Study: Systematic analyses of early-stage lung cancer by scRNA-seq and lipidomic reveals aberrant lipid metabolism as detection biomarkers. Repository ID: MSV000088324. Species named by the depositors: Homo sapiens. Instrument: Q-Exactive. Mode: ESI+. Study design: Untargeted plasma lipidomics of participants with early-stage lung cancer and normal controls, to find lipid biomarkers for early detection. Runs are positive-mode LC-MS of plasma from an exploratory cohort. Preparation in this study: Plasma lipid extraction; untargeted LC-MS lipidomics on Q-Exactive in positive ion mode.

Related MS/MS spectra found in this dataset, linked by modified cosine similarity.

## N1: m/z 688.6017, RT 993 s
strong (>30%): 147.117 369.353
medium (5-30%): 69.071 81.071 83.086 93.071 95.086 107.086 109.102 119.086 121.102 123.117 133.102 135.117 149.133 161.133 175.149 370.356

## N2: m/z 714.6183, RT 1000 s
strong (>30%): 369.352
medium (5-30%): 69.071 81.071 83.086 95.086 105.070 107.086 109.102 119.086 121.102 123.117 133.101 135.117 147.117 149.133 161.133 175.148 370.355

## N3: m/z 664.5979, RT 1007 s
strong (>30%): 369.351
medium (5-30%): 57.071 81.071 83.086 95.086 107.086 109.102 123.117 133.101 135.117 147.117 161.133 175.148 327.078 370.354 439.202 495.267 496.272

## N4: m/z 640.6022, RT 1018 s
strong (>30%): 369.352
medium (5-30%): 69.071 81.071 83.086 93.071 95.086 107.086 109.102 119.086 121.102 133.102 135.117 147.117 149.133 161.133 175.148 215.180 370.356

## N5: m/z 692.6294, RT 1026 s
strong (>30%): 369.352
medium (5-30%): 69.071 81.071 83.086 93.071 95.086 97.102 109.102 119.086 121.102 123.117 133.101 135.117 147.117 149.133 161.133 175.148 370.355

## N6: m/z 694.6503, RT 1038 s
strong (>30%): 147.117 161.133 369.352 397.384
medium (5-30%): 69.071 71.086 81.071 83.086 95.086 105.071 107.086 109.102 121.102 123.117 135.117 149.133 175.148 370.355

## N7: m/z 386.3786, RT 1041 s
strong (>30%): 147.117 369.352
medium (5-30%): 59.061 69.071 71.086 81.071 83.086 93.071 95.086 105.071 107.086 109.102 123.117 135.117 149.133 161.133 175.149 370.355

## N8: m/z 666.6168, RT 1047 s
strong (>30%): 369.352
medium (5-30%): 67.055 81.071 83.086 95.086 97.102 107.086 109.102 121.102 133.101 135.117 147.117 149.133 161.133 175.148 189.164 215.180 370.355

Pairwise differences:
N2 = N4 +C6H2 (74.016)
N2 = N8 +C4 (48.002)
N2 = N7 +C22H32O2 (328.240)
N1 = N4 +C4 (48.000)
N5 = N4 +C4H4 (52.027)
N3 = N4 +C2 (23.996)
N6 = N7 +C20H36O2 (308.272)

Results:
N2: Fragments: 369.352 C27H45+, 161.133 C12H17+, 147.117 C11H15+, 95.086 C7H11+. Lipid: CE 22:6 (C49H76O2, [M+NH4]+).
N4: Lipid: CE 16:1 (C43H74O2, [M+NH4]+).
N8: Fragments: 369.352 C27H45+, 161.133 C12H17+, 147.117 C11H15+, 95.086 C7H11+. [M+NH4]+ of CE 18:2, C45H76O2 (rule-based lipid annotation).
N7: Peaks explained: 369.352 C27H45+, 147.117 C11H15+. Composition C27H48N+; not identified further. Estimated probability 1.00.
N1: [M+NH4]+ of CE 20:5, C47H74O2 (rule-based lipid annotation).
N5: C47H82NO2+; most likely C47H78O2 as [M+NH4]+. No structure assigned.
N3: Tentative: CE 18:3 (C45H74O2, [M+NH4]+). Compound class: cholesteryl ester.
N6: Assigned ions: 397.384 C29H49+, 369.352 C27H45+, 147.117 C11H15+. Lipid: CE 20:2 (C47H80O2, [M+NH4]+).
